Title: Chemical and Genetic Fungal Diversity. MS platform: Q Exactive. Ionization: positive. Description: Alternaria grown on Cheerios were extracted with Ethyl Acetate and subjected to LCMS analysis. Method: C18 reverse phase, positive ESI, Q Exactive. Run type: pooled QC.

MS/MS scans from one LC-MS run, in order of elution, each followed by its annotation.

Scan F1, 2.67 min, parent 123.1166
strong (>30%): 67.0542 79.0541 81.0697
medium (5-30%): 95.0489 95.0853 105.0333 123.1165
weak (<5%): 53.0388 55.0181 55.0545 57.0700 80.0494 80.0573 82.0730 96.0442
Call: Composition C9H15+; not identified further.

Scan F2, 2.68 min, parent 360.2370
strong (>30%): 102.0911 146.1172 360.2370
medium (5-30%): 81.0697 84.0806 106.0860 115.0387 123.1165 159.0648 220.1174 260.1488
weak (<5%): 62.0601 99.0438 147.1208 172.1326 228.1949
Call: C18H34NO6+; most likely C18H33NO6 as [M+H]+. No structure assigned.
Ranked candidates for C18H33NO6 [M+H]+: COC(=O)CCC(=O)OC1CC(C)(C)N(OCC(C)(C)O)C(C)(C)C1 0.04; CC(C)(O)CON1C(C)(C)CC(OC(=O)CCCC(=O)O)CC1(C)C 0.03; CC1(C)CC(O)CC(C)(C)N1CCOCCOC(=O)CCCC(=O)O (in silico) 0.03; other 0.90

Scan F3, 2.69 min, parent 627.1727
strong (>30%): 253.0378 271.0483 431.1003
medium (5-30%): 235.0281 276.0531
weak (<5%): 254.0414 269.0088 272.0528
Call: No confident match or formula.

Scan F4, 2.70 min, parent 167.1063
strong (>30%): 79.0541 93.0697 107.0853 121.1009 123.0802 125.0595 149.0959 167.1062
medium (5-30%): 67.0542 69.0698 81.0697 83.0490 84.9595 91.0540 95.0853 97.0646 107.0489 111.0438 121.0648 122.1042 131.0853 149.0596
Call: Composition C10H15O2+; not identified further.

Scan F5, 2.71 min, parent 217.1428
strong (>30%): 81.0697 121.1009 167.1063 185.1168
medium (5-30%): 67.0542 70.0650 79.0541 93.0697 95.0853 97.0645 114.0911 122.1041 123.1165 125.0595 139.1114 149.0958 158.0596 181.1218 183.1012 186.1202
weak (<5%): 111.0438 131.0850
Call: C11H21O4+; most likely C11H20O4 as [M+H]+. No structure assigned.

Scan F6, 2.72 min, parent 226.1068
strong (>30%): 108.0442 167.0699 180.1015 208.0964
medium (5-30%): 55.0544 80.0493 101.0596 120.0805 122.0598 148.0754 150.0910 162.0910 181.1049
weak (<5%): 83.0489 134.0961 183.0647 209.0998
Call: C11H16NO4+; most likely C11H15NO4 as [M+H]+. No structure assigned.
Ranked candidates for C11H15NO4 [M+H]+: 5-[2-formyl-5-(hydroxymethyl)pyrrol-1-yl]pentanoic acid, O=Cc1ccc(CO)n1CCCCC(=O)O (in silico) 0.11; other 0.89

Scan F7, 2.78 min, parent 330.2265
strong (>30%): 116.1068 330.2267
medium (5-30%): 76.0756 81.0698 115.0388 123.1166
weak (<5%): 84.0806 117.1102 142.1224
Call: C17H32NO5+; most likely C17H31NO5 as [M+H]+. No structure assigned. Class: Fatty Acyls.
Ranked candidates for C17H31NO5 [M+H]+: COCCN1C(C)(C)CC(OC(=O)CCCC(=O)O)CC1(C)C (in silico) 0.09; COCCN1C(C)(C)CC(OC(=O)CCC(=O)OC)CC1(C)C (in silico) 0.06; other 0.85

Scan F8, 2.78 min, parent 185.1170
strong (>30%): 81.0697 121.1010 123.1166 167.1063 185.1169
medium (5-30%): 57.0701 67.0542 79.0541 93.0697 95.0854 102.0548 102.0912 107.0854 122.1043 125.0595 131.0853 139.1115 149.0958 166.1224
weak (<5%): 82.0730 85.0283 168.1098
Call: C10H17O3+; most likely C10H16O3 as [M+H]+. No structure assigned.

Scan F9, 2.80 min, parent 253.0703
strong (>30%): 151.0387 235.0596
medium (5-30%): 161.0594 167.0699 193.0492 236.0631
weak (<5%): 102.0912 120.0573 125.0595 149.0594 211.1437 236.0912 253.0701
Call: C12H13O6+; most likely C12H12O6 as [M+H]+. No structure assigned.
Ranked candidates for C12H12O6 [M+H]+: Cc1cc(O)cc2c1C(=O)CC(O)(CC(=O)O)O2 (in silico) 0.10; 5-(2,4-dihydroxy-6-methylphenyl)-3,5-dioxopentanoic acid, Cc1cc(O)cc(O)c1C(=O)CC(=O)CC(=O)O 0.06; CC1(O)CC(=O)c2c(CC(=O)O)cc(O)cc2O1 (in silico) 0.06; other 0.78

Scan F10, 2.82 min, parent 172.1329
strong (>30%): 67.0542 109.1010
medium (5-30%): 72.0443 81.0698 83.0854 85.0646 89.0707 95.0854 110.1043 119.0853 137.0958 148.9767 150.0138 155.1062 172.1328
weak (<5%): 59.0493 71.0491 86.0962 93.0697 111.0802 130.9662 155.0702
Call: Composition C9H18NO2+; not identified further.

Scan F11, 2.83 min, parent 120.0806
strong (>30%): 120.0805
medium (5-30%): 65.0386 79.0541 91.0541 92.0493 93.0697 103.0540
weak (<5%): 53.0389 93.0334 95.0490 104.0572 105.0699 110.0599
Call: Composition C8H10N+; not identified further.

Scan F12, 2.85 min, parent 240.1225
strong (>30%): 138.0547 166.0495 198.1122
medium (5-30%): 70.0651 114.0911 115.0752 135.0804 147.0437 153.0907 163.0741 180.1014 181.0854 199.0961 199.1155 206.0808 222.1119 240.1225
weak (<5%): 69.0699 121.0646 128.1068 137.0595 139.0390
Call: C12H18NO4+; most likely C12H17NO4 as [M+H]+. No structure assigned.

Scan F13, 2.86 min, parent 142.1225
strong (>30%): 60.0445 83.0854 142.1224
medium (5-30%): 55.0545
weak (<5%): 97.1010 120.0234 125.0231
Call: C8H16NO+; most likely C8H15NO as [M+H]+. No structure assigned.
Ranked candidates for C8H15NO [M+H]+: N-Cyclohexylacetamide, CC(=O)NC1CCCCC1 0.47; other 0.53

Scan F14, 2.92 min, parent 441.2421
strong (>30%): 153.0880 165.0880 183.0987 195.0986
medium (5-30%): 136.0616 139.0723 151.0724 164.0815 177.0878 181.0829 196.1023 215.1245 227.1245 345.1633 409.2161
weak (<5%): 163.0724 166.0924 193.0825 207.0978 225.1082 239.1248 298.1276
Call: No annotation.

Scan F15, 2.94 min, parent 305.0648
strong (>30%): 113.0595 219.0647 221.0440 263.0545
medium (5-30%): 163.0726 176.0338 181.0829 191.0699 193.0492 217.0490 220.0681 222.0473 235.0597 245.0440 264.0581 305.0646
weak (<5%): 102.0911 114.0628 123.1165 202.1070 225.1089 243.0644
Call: Composition C15H13O7+; not identified further.

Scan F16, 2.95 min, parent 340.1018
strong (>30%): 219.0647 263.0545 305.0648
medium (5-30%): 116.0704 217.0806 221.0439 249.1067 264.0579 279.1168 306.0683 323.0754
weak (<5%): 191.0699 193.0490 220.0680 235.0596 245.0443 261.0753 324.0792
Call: Composition C15H18NO8+; not identified further.

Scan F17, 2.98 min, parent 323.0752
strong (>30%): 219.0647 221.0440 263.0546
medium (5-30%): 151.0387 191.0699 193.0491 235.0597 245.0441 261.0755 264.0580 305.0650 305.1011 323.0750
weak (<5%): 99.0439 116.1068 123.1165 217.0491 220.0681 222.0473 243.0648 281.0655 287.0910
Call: Composition C15H15O8+; not identified further.

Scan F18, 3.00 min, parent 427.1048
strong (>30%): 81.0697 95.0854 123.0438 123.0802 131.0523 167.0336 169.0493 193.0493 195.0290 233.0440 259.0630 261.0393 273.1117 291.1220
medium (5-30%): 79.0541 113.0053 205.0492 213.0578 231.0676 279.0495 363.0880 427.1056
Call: Composition C19H23O9S+; not identified further. Class: Macrolides and analogues.

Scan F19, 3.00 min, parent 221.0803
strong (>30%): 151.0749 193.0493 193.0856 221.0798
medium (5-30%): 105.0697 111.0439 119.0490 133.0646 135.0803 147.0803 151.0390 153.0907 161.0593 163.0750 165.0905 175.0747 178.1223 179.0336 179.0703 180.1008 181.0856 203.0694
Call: Composition C12H13O4+; not identified further.

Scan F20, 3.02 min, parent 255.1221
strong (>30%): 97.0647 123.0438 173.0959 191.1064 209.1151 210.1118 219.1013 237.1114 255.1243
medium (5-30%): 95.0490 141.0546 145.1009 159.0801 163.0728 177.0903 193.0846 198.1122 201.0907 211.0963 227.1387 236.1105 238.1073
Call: No annotation.

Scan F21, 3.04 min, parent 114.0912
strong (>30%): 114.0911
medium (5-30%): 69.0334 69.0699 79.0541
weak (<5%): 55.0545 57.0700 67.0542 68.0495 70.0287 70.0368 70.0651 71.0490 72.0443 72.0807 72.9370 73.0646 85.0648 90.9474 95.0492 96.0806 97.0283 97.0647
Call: Composition C6H12NO+; not identified further.

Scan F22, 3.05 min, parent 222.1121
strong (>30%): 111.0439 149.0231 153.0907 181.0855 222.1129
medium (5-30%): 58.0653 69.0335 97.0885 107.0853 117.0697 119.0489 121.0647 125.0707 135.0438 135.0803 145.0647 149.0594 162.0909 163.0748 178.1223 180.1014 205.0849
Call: Composition C12H16NO3+; not identified further.

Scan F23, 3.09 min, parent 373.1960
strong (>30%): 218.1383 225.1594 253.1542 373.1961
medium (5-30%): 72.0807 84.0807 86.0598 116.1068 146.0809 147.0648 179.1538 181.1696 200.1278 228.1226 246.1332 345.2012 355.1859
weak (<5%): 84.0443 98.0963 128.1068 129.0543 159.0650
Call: C17H29N2O7+; most likely C17H28N2O7 as [M+H]+. No structure assigned.

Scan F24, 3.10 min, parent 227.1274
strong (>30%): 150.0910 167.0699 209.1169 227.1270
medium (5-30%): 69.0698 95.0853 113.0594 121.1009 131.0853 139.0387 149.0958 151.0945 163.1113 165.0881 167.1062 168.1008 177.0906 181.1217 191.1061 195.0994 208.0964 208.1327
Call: C12H19O4+; most likely C12H18O4 as [M+H]+. No structure assigned.

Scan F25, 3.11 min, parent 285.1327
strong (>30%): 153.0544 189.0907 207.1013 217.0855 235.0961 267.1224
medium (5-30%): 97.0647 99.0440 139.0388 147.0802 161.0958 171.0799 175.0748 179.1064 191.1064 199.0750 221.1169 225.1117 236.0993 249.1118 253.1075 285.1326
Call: C14H21O6+; most likely C14H20O6 as [M+H]+. No structure assigned.
